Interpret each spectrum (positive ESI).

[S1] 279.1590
(91.8712 6),(115.9877 8),(149.0235 100) "C8H5O3+",(159.8328 8),(187.1593 7),(218.9353 8),(234.9611 6),(255.7398 7),(261.2221 9)
Best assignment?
C16H23O4+; most likely C16H22O4 as [M+H]+. No structure assigned. Class: Benzene and substituted derivatives. (p = 0.92). RT = 2423 s.
Ranked candidates for C16H22O4 [M+H]+: 0.24 Dibutyl phthalate, CCCCOC(=O)c1ccccc1C(=O)OCCCC; 0.07 Octyl hydrogen phthalate, CCCCCCCCOC(=O)c1ccccc1C(=O)O; 0.06 Diisobutyl phthalate, CC(C)COC(=O)c1ccccc1C(=O)OCC(C)C; 0.63 none of these

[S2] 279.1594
(110.9191 7),(149.0235 100) "C8H5O3+",(187.9307 7),(201.0473 12),(254.8513 8),(272.8328 6),(274.3040 7)
Which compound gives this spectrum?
C16H23O4+; most likely C16H22O4 as [M+H]+. No structure assigned. Class: Benzene and substituted derivatives. (p = 0.95). RT = 2548 s.
Ranked candidates for C16H22O4 [M+H]+: 0.30 Octyl hydrogen phthalate, CCCCCCCCOC(=O)c1ccccc1C(=O)O; 0.07 Diisobutyl phthalate, CC(C)COC(=O)c1ccccc1C(=O)OCC(C)C; 0.05 Dibutyl phthalate, CCCCOC(=O)c1ccccc1C(=O)OCCCC; 0.03 2-Methyl butyl propyl phthalate, CCCOC(=O)c1ccccc1C(=O)OCC(C)CC; 0.55 none of these

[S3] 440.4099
(102.0911 1),(123.1169 2),(184.1703 1),(283.2635 11) "C18H35O2+",(300.2898 13) "C18H38NO2+",(340.3211 56) "C21H42NO2+",(366.3363 1),(384.3471 2) "C23H46NO3+",(440.4104 100) "precursor"
What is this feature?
C27H54NO3+; most likely C27H53NO3 as [M+H]+. No structure assigned. (p = 0.94). RT = 2567 s.
Ranked candidates for C27H53NO3 [M+H]+: 0.20 CCCCCCCCCCCCCCCC(=O)OCCN1C(C)(C)CC(O)CC1(C)C (in silico); 0.80 none of these

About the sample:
Sample origin: Homo sapiens
MS platform: LTQ Orbitrap Velos
Study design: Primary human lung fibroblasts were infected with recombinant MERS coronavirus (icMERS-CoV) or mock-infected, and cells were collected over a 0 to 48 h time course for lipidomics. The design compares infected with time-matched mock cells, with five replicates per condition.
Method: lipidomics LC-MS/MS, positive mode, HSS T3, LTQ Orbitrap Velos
Material: primary lung fibroblasts
Time: 36 h
Treatment: icMERS-CoV infection
Title: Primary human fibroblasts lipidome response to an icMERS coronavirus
